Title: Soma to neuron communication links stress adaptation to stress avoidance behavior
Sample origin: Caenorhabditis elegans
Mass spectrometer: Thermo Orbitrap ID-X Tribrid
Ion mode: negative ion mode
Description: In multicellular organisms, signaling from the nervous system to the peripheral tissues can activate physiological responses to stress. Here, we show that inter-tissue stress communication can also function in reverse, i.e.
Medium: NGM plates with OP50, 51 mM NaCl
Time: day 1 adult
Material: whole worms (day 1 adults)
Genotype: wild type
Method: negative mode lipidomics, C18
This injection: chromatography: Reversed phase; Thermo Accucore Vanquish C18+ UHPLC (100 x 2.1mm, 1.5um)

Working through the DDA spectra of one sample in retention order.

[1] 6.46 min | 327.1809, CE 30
strong (>30%): 59.0139 [C2H3O2-] 73.0303 [C3H5O2-] 259.1347 [C16H19O3-]
medium (5-30%): 98.8634
Interpretation: The ion is C17H27O6-.

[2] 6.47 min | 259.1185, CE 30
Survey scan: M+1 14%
strong (>30%): 59.0138 [C2H3O2-] 87.0086 [C3H3O3-] 259.1184 [precursor]
medium (5-30%): 57.0346 [C3H5O-] 73.0294 [C3H5O2-] 95.0501 [C6H7O-] 97.0657 [C6H9O-] 99.0450 [C5H7O2-] 111.0815 [C7H11O-] 113.0608 [C6H9O2-] 127.0401 [C6H7O3-] 143.0713 [C7H11O3-] 145.0502 [C6H9O4-] 153.0922 [C9H13O2-]
weak (<5%): 85.0294 87.0451 [C4H7O2-] 101.0244 111.0450 125.0609 [C7H9O2-] 127.0762 [C7H11O2-] 143.0346 155.0713 161.0456 185.0822 199.0980 [C10H15O4-] 201.0771 [C9H13O5-] 215.0927 241.1078 [C12H17O5-]
Interpretation: The ion is C12H19O6-.

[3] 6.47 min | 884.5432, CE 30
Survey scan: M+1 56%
strong (>30%): 301.2173 [C20H29O2-]
medium (5-30%): 168.0431 [C4H11NO4P-] 257.2274 [C19H29-] 302.2209 526.2939 [C27H45NO7P-] 810.5085 [C47H73NO8P-]
weak (<5%): 203.1806 224.0693 811.5128
Interpretation: Head-group and chain ions give phosphatidylcholine: PC 20:5_20:5, C48H76NO8P, [M+CH3COO]-. Chain lengths come from the fragments; sn-positions and double-bond positions are open.

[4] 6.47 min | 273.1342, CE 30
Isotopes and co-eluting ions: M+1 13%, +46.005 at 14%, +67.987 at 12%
strong (>30%): 59.0139 [C2H3O2-] 87.0090 [C3H3O3-] 213.0769 [C10H13O5-] 273.1354 [precursor]
medium (5-30%): 57.0346 [C3H5O-] 65.8880 263.9519
Interpretation: The ion is C13H21O6-.

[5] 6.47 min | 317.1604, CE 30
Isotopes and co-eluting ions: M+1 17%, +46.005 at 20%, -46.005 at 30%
strong (>30%): 59.0139 [C2H3O2-] 99.0449 [C5H7O2-] 317.1601 [precursor]
medium (5-30%): 52.0616 57.0344 [C3H5O-] 87.0088 [C3H3O3-] 143.0711 [C7H11O3-] 156.1592 187.2345 257.1054 257.1396 [C13H21O5-]
Interpretation: The ion is C15H25O7-.

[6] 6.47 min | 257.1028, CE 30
strong (>30%): 57.0346 [C3H5O-] 59.0137 [C2H3O2-] 73.0291 [C3H5O2-] 87.0088 [C3H3O3-] 137.0615 [C8H9O2-] 153.0919 [C9H13O2-] 257.1025 [precursor]
medium (5-30%): 102.0952 135.0900 195.1406
Interpretation: The ion is C12H17O6-.

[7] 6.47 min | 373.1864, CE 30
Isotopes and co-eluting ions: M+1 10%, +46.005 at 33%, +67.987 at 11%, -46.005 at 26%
strong (>30%): 59.0138 [C2H3O2-]
medium (5-30%): 87.0087 [C3H3O3-] 99.0445 [C5H7O2-] 113.0614 [C6H9O2-] 338.1275 373.1843 [precursor]
Interpretation: The ion is C18H29O8-.

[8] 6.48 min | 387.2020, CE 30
strong (>30%): 59.0139 [C2H3O2-] 87.0091 [C3H3O3-] 387.2032 [precursor]
medium (5-30%): 99.0451 [C5H7O2-]
Interpretation: The ion is C19H31O8-.

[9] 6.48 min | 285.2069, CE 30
strong (>30%): 59.0139 [C2H3O2-] 285.2070 [precursor]
medium (5-30%): 74.0144 87.0089 [C3H3O3-] 150.1466 160.9466
Interpretation: The ion is C16H29O4-.

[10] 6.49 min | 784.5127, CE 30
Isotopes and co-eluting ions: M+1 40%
strong (>30%): 82.9931 199.1708 [C12H23O2-] 249.1859 [C16H25O2-] 253.2155 260.2686 269.2483 [C17H33O2-] 277.2171 [C18H29O2-] 303.2336 [C20H31O2-] 317.2126 [C20H29O3-] 326.3572 710.4766 [C39H69NO8P-]
medium (5-30%): 172.2239
Interpretation: Lipid: PC 12:0_20:4 (C40H72NO8P, [M+CH3COO]-).

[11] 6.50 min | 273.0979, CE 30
strong (>30%): 59.0139 [C2H3O2-] 87.0088 [C3H3O3-] 213.0778 273.0988 [precursor]
medium (5-30%): 143.0724
Interpretation: The ion is C12H17O7-.

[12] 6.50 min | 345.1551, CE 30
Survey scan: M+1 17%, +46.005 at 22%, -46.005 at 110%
strong (>30%): 59.0138 [C2H3O2-] 87.0086 [C3H3O3-]
medium (5-30%): 57.0346 [C3H5O-] 99.0451 [C5H7O2-] 113.0612 [C6H9O2-] 164.9732 345.1559 [precursor]
Interpretation: The ion is C16H25O8-.

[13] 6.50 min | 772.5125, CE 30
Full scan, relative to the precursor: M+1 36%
strong (>30%): 155.1077 [C9H15O2-] 281.2496 283.2646 [C18H35O2-] 291.1980 293.2133 309.2064 [C18H29O4-] 772.5175 [precursor]
medium (5-30%): 134.8900 140.0119 [C2H7NO4P-] 171.1032 [C9H15O3-] 193.1228 [C12H17O2-] 239.2343 243.2414 311.2223 [C18H31O4-] 480.3062
Interpretation: Ion C41H75NO10P-, likely [M-H]- of C41H76NO10P; structure open.

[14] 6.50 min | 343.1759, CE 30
strong (>30%): 59.0138 [C2H3O2-] 87.0090 [C3H3O3-] 283.2650 298.8265
Interpretation: The ion is C17H27O7-.

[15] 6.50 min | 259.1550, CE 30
strong (>30%): 59.0137 [C2H3O2-] 87.0087 [C3H3O3-] 259.1564 [precursor]
medium (5-30%): 57.0347 [C3H5O-] 73.0298 [C3H5O2-] 95.0498 [C6H7O-] 99.0452 [C5H7O2-] 111.0820 [C7H11O-] 113.0606 [C6H9O2-] 127.0395 [C6H7O3-]
Interpretation: The ion is C13H23O5-.

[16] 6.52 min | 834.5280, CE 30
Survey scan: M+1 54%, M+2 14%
strong (>30%): 251.2016 [C16H27O2-] 275.2015 [C18H27O2-] 277.2172 [C18H29O2-] 301.2173 [C20H29O2-] 760.4921 [C43H71NO8P-]
medium (5-30%): 168.0430 [C4H11NO4P-] 224.0693 [C7H15NO5P-] 231.2118 [C17H27-] 257.2273 [C19H29-] 276.2050 279.2328 [C18H31O2-] 302.2206 476.2783 [C23H43NO7P-] 502.2942 [C25H45NO7P-] 761.4948
weak (<5%): 203.1803 252.2051 273.1858 278.2203 500.2788
Interpretation: Lipid: PC 36:7 (C44H74NO8P, [M+CH3COO]-). Only the total of carbons and double bonds is known.

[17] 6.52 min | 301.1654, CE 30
strong (>30%): 59.0138 [C2H3O2-]
medium (5-30%): 57.0348 [C3H5O-] 99.0457 [C5H7O2-] 262.3204 301.1677 [precursor]
Interpretation: The ion is C15H25O6-.

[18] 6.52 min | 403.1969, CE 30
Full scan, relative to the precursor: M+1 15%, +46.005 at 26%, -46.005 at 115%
strong (>30%): 59.0138 [C2H3O2-]
medium (5-30%): 57.0346 [C3H5O-] 87.0089 [C3H3O3-] 113.0609 [C6H9O2-] 138.1631
Interpretation: The ion is C19H31O9-.

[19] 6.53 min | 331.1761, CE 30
strong (>30%): 59.0138 [C2H3O2-]
medium (5-30%): 73.0294 [C3H5O2-] 87.0089 [C3H3O3-] 99.0455 [C5H7O2-] 262.1223 271.1193 [C13H19O6-] 325.1221 331.1806
Interpretation: The ion is C16H27O7-.

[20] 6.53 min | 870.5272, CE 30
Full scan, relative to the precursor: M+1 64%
strong (>30%): 301.2171 [C20H29O2-]
medium (5-30%): 257.2274 [C19H29-] 810.5125
weak (<5%): 168.0439 255.2333 [C16H31O2-] 295.2654 301.2609 302.2209 439.7027 442.9829 526.2970 625.3670 822.1217
Interpretation: Fragments are those of a phosphatidylcholine. Mass fits PC 20:5_20:5, C48H76NO8P, as [M+HCOO]-. Chain lengths come from the fragments; sn-positions and double-bond positions are open.

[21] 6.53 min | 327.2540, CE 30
strong (>30%): 59.0139 [C2H3O2-] 327.2547 [precursor]
medium (5-30%): 73.0295 [C3H5O2-] 87.0085 [C3H3O3-] 283.1536 299.8436 309.2457
Interpretation: The ion is C19H35O4-.

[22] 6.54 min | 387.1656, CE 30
strong (>30%): 59.0138 [C2H3O2-] 87.0090 [C3H3O3-]
medium (5-30%): 50.0701 70.0238 97.0662 [C6H9O-] 99.0457 [C5H7O2-]
Interpretation: The ion is C18H27O9-.
